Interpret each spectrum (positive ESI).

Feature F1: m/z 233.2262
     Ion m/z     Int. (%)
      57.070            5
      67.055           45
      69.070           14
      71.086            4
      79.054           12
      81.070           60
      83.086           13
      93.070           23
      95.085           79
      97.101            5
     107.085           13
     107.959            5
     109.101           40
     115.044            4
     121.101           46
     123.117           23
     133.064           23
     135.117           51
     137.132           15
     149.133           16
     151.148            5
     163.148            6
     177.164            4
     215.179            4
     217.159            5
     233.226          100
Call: The ion is C17H29+. (p = 1.00). Retention time: 6.9 min.
Assigned peaks: m/z 233.226 C17H29+ (precursor) | m/z 177.164 C13H21+ (C4H8 lost) | m/z 163.148 C12H19+ (C5H10 lost) | m/z 151.148 C11H19+ (C6H10 lost) | m/z 149.133 C11H17+ (C6H12 lost) | m/z 137.132 C10H17+ (C7H12 lost) | m/z 135.117 C10H15+ (C7H14 lost) | m/z 123.117 C9H15+ | m/z 121.101 C9H13+ | m/z 109.101 C8H13+ | m/z 107.085 C8H11+ | m/z 97.101 C7H13+ | m/z 95.085 C7H11+ | m/z 93.070 C7H9+ | m/z 83.086 C6H11+ | m/z 81.070 C6H9+ | m/z 79.054 C6H7+ | m/z 71.086 C5H11+ | m/z 69.070 C5H9+ | m/z 67.055 C5H7+ | m/z 57.070 C4H9+

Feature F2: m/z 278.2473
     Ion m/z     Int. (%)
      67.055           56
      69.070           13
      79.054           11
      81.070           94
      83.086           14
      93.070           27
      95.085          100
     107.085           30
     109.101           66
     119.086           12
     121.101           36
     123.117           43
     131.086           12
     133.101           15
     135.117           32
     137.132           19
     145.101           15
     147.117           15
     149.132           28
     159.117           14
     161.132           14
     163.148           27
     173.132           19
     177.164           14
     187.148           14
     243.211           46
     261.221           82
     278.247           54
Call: The ion is C18H32NO+. (p = 0.96). Retention time: 6.9 min.
Assigned peaks: m/z 278.247 C18H32NO+ (precursor) | m/z 261.221 C18H29O+ (NH3 lost) | m/z 243.211 C18H27+ (H2O + NH3 lost) | m/z 177.164 C13H21+ | m/z 163.148 C12H19+ | m/z 161.132 C12H17+ | m/z 149.132 C11H17+ | m/z 147.117 C11H15+ | m/z 145.101 C11H13+ | m/z 137.132 C10H17+ | m/z 135.117 C10H15+ | m/z 133.101 C10H13+ | m/z 131.086 C10H11+ | m/z 123.117 C9H15+ | m/z 121.101 C9H13+ | m/z 119.086 C9H11+ | m/z 109.101 C8H13+ | m/z 107.085 C8H11+ | m/z 95.085 C7H11+ | m/z 93.070 C7H9+ | m/z 83.086 C6H11+ | m/z 81.070 C6H9+ | m/z 79.054 C6H7+ | m/z 69.070 C5H9+ | m/z 67.055 C5H7+

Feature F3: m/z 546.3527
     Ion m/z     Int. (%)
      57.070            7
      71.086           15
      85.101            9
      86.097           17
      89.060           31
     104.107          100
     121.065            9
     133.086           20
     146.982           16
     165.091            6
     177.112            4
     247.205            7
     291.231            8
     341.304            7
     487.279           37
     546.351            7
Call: [M+Na]+ of C26H54NO7P. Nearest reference: LPC 18:0; the fit is partial. Branching and the place of the chain on the backbone are not determined. Belongs to lysophosphatidylcholine. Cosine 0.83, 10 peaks. Retention time: 6.9 min.
Assigned peaks: m/z 546.351 C26H54NNaO7P+ (precursor) | m/z 487.279 C23H45NaO7P+ (C3H9N lost) | m/z 341.304 C21H41O3+ | m/z 291.231 C19H31O2+ | m/z 146.982 C2H5NaO4P+ | m/z 121.065 C8H9O+ | m/z 104.107 C5H14NO+ | m/z 86.097 C5H12N+

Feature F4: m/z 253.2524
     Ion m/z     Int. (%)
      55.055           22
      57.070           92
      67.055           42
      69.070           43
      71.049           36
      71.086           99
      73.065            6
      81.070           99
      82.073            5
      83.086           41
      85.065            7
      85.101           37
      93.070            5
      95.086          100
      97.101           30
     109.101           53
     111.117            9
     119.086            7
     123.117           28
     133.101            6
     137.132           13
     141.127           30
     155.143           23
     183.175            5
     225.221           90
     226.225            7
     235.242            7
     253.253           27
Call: The ion is C17H33O+. (p = 0.98). Retention time: 6.9 min.
Possible structures for C17H34O2 [M+H-H2O]+ (probability): 0.17 4-hydroxyheptadecan-6-one, CCCCCCCCCCCC(=O)CC(O)CCC | 0.03 FA 17:0, CCCCCCCCCCCCCCCCC(=O)O | 0.03 1-hydroxyheptadecan-4-one, CCCCCCCCCCCCCC(=O)CCCO | 0.77 not listed
Assigned peaks: m/z 253.253 C17H33O+ (precursor) | m/z 235.242 C17H31+ (H2O lost) | m/z 225.221 C15H29O+ (C2H4 lost) | m/z 183.175 C12H23O+ (C5H10 lost) | m/z 155.143 C10H19O+ (C7H14 lost) | m/z 141.127 C9H17O+ | m/z 137.132 C10H17+ | m/z 123.117 C9H15+ | m/z 111.117 C8H15+ | m/z 109.101 C8H13+ | m/z 97.101 C7H13+ | m/z 95.086 C7H11+ | m/z 93.070 C7H9+ | m/z 85.101 C6H13+ | m/z 85.065 C5H9O+ | m/z 83.086 C6H11+ | m/z 81.070 C6H9+ | m/z 73.065 C4H9O+ | m/z 71.086 C5H11+ | m/z 71.049 C4H7O+ | m/z 69.070 C5H9+ | m/z 67.055 C5H7+ | m/z 57.070 C4H9+ | m/z 55.055 C4H7+

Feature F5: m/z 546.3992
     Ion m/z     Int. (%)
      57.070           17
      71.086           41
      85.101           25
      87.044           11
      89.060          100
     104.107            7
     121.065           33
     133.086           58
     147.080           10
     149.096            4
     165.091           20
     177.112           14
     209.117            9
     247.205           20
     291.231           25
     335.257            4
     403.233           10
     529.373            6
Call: The ion is C29H56NO8+. Likely class: Benzene and substituted derivatives. (p = 1.00). Retention time: 6.9 min.
Assigned peaks: m/z 529.373 C29H53O8+ (NH3 lost) | m/z 403.233 C20H35O8+ | m/z 291.231 C19H31O2+ | m/z 247.205 C17H27O+ | m/z 209.117 C12H17O3+ | m/z 165.091 C10H13O2+ | m/z 149.096 C10H13O+ | m/z 147.080 C10H11O+ | m/z 121.065 C8H9O+ | m/z 87.044 C4H7O2+ | m/z 85.101 C6H13+ | m/z 71.086 C5H11+ | m/z 57.070 C4H9+

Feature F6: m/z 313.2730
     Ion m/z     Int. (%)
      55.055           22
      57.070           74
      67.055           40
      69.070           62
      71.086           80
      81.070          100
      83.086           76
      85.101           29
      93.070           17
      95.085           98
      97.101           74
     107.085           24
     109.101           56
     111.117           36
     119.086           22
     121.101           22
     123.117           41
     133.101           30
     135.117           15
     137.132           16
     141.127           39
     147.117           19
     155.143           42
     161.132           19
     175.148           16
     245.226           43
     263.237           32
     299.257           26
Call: The ion is C19H37O3+. Likely class: Fatty Acyls. (p = 1.00). Retention time: 6.9 min.
Assigned peaks: m/z 299.257 C18H35O3+ (CH2 lost) | m/z 263.237 C18H31O+ (CH6O2 lost) | m/z 245.226 C18H29+ (CH8O3 lost) | m/z 161.132 C12H17+ | m/z 155.143 C10H19O+ | m/z 147.117 C11H15+ | m/z 141.127 C9H17O+ | m/z 137.132 C10H17+ | m/z 135.117 C10H15+ | m/z 133.101 C10H13+ | m/z 123.117 C9H15+ | m/z 121.101 C9H13+ | m/z 119.086 C9H11+ | m/z 111.117 C8H15+ | m/z 109.101 C8H13+ | m/z 107.085 C8H11+ | m/z 97.101 C7H13+ | m/z 95.085 C7H11+ | m/z 93.070 C7H9+ | m/z 85.101 C6H13+ | m/z 83.086 C6H11+ | m/z 81.070 C6H9+ | m/z 71.086 C5H11+ | m/z 69.070 C5H9+ | m/z 67.055 C5H7+ | m/z 57.070 C4H9+ | m/z 55.055 C4H7+

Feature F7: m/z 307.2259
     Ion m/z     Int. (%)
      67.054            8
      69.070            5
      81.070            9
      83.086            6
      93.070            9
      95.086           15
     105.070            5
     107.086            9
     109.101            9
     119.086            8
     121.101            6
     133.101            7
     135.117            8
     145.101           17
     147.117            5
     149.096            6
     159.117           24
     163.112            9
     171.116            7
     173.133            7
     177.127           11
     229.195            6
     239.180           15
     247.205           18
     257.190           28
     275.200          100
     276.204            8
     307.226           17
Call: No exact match. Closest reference: FA 18:2;O3 ([M+H-2H2O]+ 293.2111), shifted by +14.0157 (+CH2). That gives C19H31O3+. Likely change: one more CH2 (methylated form or homolog). The link is tentative. Retention time: 6.9 min.
Assigned peaks: m/z 307.226 C19H31O3+ (precursor) | m/z 275.200 C18H27O2+ (CH4O lost) | m/z 257.190 C18H25O+ (CH6O2 lost) | m/z 247.205 C17H27O+ (C2H4O2 lost) | m/z 239.180 C18H23+ (CH8O3 lost) | m/z 229.195 C17H25+ (C2H6O3 lost) | m/z 177.127 C12H17O+ | m/z 173.133 C13H17+ | m/z 163.112 C11H15O+ | m/z 159.117 C12H15+ | m/z 149.096 C10H13O+ | m/z 147.117 C11H15+ | m/z 145.101 C11H13+ | m/z 135.117 C10H15+ | m/z 133.101 C10H13+ | m/z 121.101 C9H13+ | m/z 119.086 C9H11+ | m/z 109.101 C8H13+ | m/z 107.086 C8H11+ | m/z 105.070 C8H9+ | m/z 95.086 C7H11+ | m/z 93.070 C7H9+ | m/z 83.086 C6H11+ | m/z 81.070 C6H9+ | m/z 69.070 C5H9+ | m/z 67.054 C5H7+

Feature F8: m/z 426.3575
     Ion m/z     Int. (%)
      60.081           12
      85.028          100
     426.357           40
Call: The ion is C25H48NO4+. Likely class: Fatty Acyls. (p = 1.00). Retention time: 6.9 min.
Assigned peaks: m/z 426.357 C25H48NO4+ (precursor) | m/z 85.028 C4H5O2+ | m/z 60.081 C3H10N+

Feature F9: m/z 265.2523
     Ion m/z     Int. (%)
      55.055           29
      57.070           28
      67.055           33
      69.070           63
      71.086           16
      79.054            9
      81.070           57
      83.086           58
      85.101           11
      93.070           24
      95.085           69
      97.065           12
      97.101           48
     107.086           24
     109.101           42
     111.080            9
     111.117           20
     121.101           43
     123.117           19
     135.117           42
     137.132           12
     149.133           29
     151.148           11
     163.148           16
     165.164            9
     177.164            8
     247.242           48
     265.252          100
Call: [M+H-H2O]+ of FA 18:1, C18H34O2; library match, given at the level the spectrum supports. Belongs to fatty acid. Retention time: 6.9 min.
Assigned peaks: m/z 265.252 C18H33O+ (precursor) | m/z 247.242 C18H31+ (H2O lost) | m/z 177.164 C13H21+ (C5H12O lost) | m/z 165.164 C12H21+ | m/z 163.148 C12H19+ | m/z 151.148 C11H19+ | m/z 149.133 C11H17+ | m/z 137.132 C10H17+ | m/z 135.117 C10H15+ | m/z 123.117 C9H15+ | m/z 121.101 C9H13+ | m/z 111.117 C8H15+ | m/z 111.080 C7H11O+ | m/z 109.101 C8H13+ | m/z 107.086 C8H11+ | m/z 97.101 C7H13+ | m/z 97.065 C6H9O+ | m/z 95.085 C7H11+ | m/z 93.070 C7H9+ | m/z 85.101 C6H13+ | m/z 83.086 C6H11+ | m/z 81.070 C6H9+ | m/z 79.054 C6H7+ | m/z 71.086 C5H11+ | m/z 69.070 C5H9+ | m/z 67.055 C5H7+ | m/z 57.070 C4H9+ | m/z 55.055 C4H7+

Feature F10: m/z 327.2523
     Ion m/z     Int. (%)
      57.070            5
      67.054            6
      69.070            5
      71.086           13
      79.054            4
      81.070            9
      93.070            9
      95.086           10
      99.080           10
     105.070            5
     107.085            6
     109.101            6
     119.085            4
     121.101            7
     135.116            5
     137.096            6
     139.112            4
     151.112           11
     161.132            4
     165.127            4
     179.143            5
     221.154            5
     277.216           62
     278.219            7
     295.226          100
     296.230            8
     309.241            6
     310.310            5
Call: C19H35O4+; most likely C19H34O4 as [M+H]+. No structure assigned. Likely class: Fatty Acyls. (p = 0.97). Retention time: 7.0 min.
Possible structures for C19H34O4 [M+H]+ (probability): 0.22 methyl 9,12-dioxooctadecanoate, CCCCCCC(=O)CCC(=O)CCCCCCCC(=O)OC | 0.03 methyl 8,11-dioxooctadecanoate, CCCCCCCC(=O)CCC(=O)CCCCCCC(=O)OC | 0.75 not listed
Assigned peaks: m/z 309.241 C19H33O3+ (H2O lost) | m/z 295.226 C18H31O3+ (CH4O lost) | m/z 277.216 C18H29O2+ (CH6O2 lost) | m/z 179.143 C12H19O+ | m/z 165.127 C11H17O+ | m/z 161.132 C12H17+ | m/z 151.112 C10H15O+ | m/z 139.112 C9H15O+ | m/z 137.096 C9H13O+ | m/z 135.116 C10H15+ | m/z 121.101 C9H13+ | m/z 119.085 C9H11+ | m/z 109.101 C8H13+ | m/z 107.085 C8H11+ | m/z 105.070 C8H9+ | m/z 99.080 C6H11O+ | m/z 95.086 C7H11+ | m/z 93.070 C7H9+ | m/z 81.070 C6H9+ | m/z 79.054 C6H7+ | m/z 71.086 C5H11+ | m/z 69.070 C5H9+ | m/z 67.054 C5H7+ | m/z 57.070 C4H9+

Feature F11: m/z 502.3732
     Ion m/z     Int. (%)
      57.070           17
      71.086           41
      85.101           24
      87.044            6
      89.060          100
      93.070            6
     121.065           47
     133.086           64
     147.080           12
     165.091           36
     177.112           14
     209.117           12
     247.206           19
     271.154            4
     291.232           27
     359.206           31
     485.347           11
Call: The ion is C27H52NO7+. Likely class: Benzene and substituted derivatives. (p = 1.00). Retention time: 7.0 min.
Assigned peaks: m/z 485.347 C27H49O7+ (NH3 lost) | m/z 359.206 C18H31O7+ | m/z 271.154 C14H23O5+ | m/z 247.206 C17H27O+ | m/z 209.117 C12H17O3+ | m/z 165.091 C10H13O2+ | m/z 147.080 C10H11O+ | m/z 121.065 C8H9O+ | m/z 93.070 C7H9+ | m/z 87.044 C4H7O2+ | m/z 85.101 C6H13+ | m/z 71.086 C5H11+ | m/z 57.070 C4H9+

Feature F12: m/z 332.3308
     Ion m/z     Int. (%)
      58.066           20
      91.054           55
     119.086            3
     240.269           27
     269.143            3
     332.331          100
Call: The ion is C23H42N+. Likely class: Benzene and substituted derivatives. (p = 1.00). Retention time: 7.0 min.
Assigned peaks: m/z 332.331 C23H42N+ (precursor) | m/z 240.269 C16H34N+ (C7H8 lost) | m/z 119.086 C9H11+ | m/z 91.054 C7H7+ | m/z 58.066 C3H8N+

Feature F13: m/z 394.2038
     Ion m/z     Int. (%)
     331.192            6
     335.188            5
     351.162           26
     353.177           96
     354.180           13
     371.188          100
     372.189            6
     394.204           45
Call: Unknown. Retention time: 7.0 min.

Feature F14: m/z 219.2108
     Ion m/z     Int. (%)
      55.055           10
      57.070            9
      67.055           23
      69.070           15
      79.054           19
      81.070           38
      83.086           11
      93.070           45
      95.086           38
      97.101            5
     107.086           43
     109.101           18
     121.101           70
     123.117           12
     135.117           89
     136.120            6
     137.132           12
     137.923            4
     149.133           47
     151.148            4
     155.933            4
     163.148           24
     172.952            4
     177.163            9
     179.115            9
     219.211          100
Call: The ion is C16H27+. (p = 1.00). Retention time: 7.0 min.
Assigned peaks: m/z 219.211 C16H27+ (precursor) | m/z 177.163 C13H21+ (C3H6 lost) | m/z 163.148 C12H19+ (C4H8 lost) | m/z 151.148 C11H19+ (C5H8 lost) | m/z 149.133 C11H17+ (C5H10 lost) | m/z 137.132 C10H17+ (C6H10 lost) | m/z 135.117 C10H15+ (C6H12 lost) | m/z 123.117 C9H15+ (C7H12 lost) | m/z 121.101 C9H13+ (C7H14 lost) | m/z 109.101 C8H13+ | m/z 107.086 C8H11+ | m/z 97.101 C7H13+ | m/z 95.086 C7H11+ | m/z 93.070 C7H9+ | m/z 83.086 C6H11+ | m/z 81.070 C6H9+ | m/z 79.054 C6H7+ | m/z 69.070 C5H9+ | m/z 67.055 C5H7+ | m/z 57.070 C4H9+ | m/z 55.055 C4H7+

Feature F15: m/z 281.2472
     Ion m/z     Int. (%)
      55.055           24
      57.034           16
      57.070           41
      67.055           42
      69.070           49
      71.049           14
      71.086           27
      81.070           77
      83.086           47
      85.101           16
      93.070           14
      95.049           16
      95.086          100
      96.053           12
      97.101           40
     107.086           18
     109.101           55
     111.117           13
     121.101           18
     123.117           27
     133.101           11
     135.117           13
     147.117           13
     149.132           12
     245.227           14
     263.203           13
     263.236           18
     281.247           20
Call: The ion is C18H33O2+. Likely class: Fatty Acyls. (p = 1.00). Retention time: 7.0 min.
Assigned peaks: m/z 281.247 C18H33O2+ (precursor) | m/z 263.236 C18H31O+ (H2O lost) | m/z 245.227 C18H29+ (2 H2O lost) | m/z 149.132 C11H17+ | m/z 147.117 C11H15+ | m/z 135.117 C10H15+ | m/z 133.101 C10H13+ | m/z 123.117 C9H15+ | m/z 121.101 C9H13+ | m/z 111.117 C8H15+ | m/z 109.101 C8H13+ | m/z 107.086 C8H11+ | m/z 97.101 C7H13+ | m/z 95.086 C7H11+ | m/z 95.049 C6H7O+ | m/z 93.070 C7H9+ | m/z 85.101 C6H13+ | m/z 83.086 C6H11+ | m/z 81.070 C6H9+ | m/z 71.086 C5H11+ | m/z 71.049 C4H7O+ | m/z 69.070 C5H9+ | m/z 67.055 C5H7+ | m/z 57.070 C4H9+ | m/z 57.034 C3H5O+ | m/z 55.055 C4H7+

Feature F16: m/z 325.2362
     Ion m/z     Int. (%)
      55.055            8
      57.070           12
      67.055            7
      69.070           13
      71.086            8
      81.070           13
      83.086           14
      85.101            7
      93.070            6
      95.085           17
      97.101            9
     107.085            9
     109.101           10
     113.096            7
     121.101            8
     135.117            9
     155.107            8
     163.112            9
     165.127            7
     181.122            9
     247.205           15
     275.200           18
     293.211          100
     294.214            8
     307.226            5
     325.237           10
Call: C19H33O4+; most likely C19H32O4 as [M+H]+. No structure assigned. (p = 0.77). Retention time: 7.0 min.
Assigned peaks: m/z 325.237 C19H33O4+ (precursor) | m/z 307.226 C19H31O3+ (H2O lost) | m/z 293.211 C18H29O3+ (CH4O lost) | m/z 275.200 C18H27O2+ (CH6O2 lost) | m/z 247.205 C17H27O+ (C2H6O3 lost) | m/z 181.122 C11H17O2+ | m/z 165.127 C11H17O+ | m/z 163.112 C11H15O+ | m/z 155.107 C9H15O2+ | m/z 135.117 C10H15+ | m/z 121.101 C9H13+ | m/z 113.096 C7H13O+ | m/z 109.101 C8H13+ | m/z 107.085 C8H11+ | m/z 97.101 C7H13+ | m/z 95.085 C7H11+ | m/z 93.070 C7H9+ | m/z 85.101 C6H13+ | m/z 83.086 C6H11+ | m/z 81.070 C6H9+ | m/z 71.086 C5H11+ | m/z 69.070 C5H9+ | m/z 67.055 C5H7+ | m/z 57.070 C4H9+ | m/z 55.055 C4H7+

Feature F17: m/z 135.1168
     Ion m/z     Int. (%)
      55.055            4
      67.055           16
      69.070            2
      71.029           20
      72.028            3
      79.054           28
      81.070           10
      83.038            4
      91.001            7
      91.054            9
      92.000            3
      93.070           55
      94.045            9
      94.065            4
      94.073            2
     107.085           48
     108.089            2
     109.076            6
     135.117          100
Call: The ion is C10H15+. (p = 0.99). Retention time: 7.0 min.
Assigned peaks: m/z 135.117 C10H15+ (precursor) | m/z 107.085 C8H11+ (C2H4 lost) | m/z 93.070 C7H9+ (C3H6 lost) | m/z 91.054 C7H7+ (C3H8 lost) | m/z 81.070 C6H9+ (C4H6 lost) | m/z 79.054 C6H7+ (C4H8 lost) | m/z 69.070 C5H9+ (C5H6 lost) | m/z 67.055 C5H7+ (C5H8 lost) | m/z 55.055 C4H7+ (C6H8 lost)

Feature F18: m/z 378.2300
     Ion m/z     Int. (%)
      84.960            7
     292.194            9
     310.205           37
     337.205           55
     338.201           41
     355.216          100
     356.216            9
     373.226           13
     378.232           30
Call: No annotation. Retention time: 7.1 min.

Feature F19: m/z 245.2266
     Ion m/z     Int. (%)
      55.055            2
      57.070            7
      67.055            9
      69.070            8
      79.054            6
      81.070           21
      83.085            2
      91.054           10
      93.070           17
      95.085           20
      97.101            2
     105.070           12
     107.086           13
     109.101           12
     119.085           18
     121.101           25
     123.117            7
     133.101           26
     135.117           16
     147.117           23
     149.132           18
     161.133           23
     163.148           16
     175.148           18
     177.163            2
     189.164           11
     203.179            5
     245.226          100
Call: The ion is C18H29+. (p = 1.00). Retention time: 7.1 min.
Assigned peaks: m/z 245.226 C18H29+ (precursor) | m/z 203.179 C15H23+ (C3H6 lost) | m/z 189.164 C14H21+ (C4H8 lost) | m/z 177.163 C13H21+ (C5H8 lost) | m/z 175.148 C13H19+ (C5H10 lost) | m/z 163.148 C12H19+ (C6H10 lost) | m/z 161.133 C12H17+ (C6H12 lost) | m/z 149.132 C11H17+ (C7H12 lost) | m/z 147.117 C11H15+ (C7H14 lost) | m/z 135.117 C10H15+ | m/z 133.101 C10H13+ | m/z 123.117 C9H15+ | m/z 121.101 C9H13+ | m/z 119.085 C9H11+ | m/z 109.101 C8H13+ | m/z 107.086 C8H11+ | m/z 105.070 C8H9+ | m/z 97.101 C7H13+ | m/z 95.085 C7H11+ | m/z 93.070 C7H9+ | m/z 91.054 C7H7+ | m/z 83.085 C6H11+ | m/z 81.070 C6H9+ | m/z 79.054 C6H7+ | m/z 69.070 C5H9+ | m/z 67.055 C5H7+ | m/z 57.070 C4H9+ | m/z 55.055 C4H7+

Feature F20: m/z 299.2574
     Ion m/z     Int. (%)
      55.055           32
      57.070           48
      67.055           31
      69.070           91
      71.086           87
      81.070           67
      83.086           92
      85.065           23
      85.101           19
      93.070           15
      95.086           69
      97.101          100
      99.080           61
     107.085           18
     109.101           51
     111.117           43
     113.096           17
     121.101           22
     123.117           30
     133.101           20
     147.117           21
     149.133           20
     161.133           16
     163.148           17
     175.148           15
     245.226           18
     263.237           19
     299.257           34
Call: The ion is C18H35O3+. (p = 1.00). Retention time: 7.1 min.
Assigned peaks: m/z 299.257 C18H35O3+ (precursor) | m/z 263.237 C18H31O+ (2 H2O lost) | m/z 245.226 C18H29+ (3 H2O lost) | m/z 163.148 C12H19+ | m/z 161.133 C12H17+ | m/z 149.133 C11H17+ | m/z 147.117 C11H15+ | m/z 133.101 C10H13+ | m/z 123.117 C9H15+ | m/z 121.101 C9H13+ | m/z 113.096 C7H13O+ | m/z 111.117 C8H15+ | m/z 109.101 C8H13+ | m/z 107.085 C8H11+ | m/z 99.080 C6H11O+ | m/z 97.101 C7H13+ | m/z 95.086 C7H11+ | m/z 93.070 C7H9+ | m/z 85.101 C6H13+ | m/z 85.065 C5H9O+ | m/z 83.086 C6H11+ | m/z 81.070 C6H9+ | m/z 71.086 C5H11+ | m/z 69.070 C5H9+ | m/z 67.055 C5H7+ | m/z 57.070 C4H9+ | m/z 55.055 C4H7+

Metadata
Organism: Mus musculus
Mass spectrometer: Q Exactive
Run details: extract: methanol-water (4:1); strain: C57BL/6N; treatment: control (no sleep deprivation); method: C18 reverse phase, positive mode, Q Exactive; health: healthy; material: serum
Title: ONR Primary - plasma
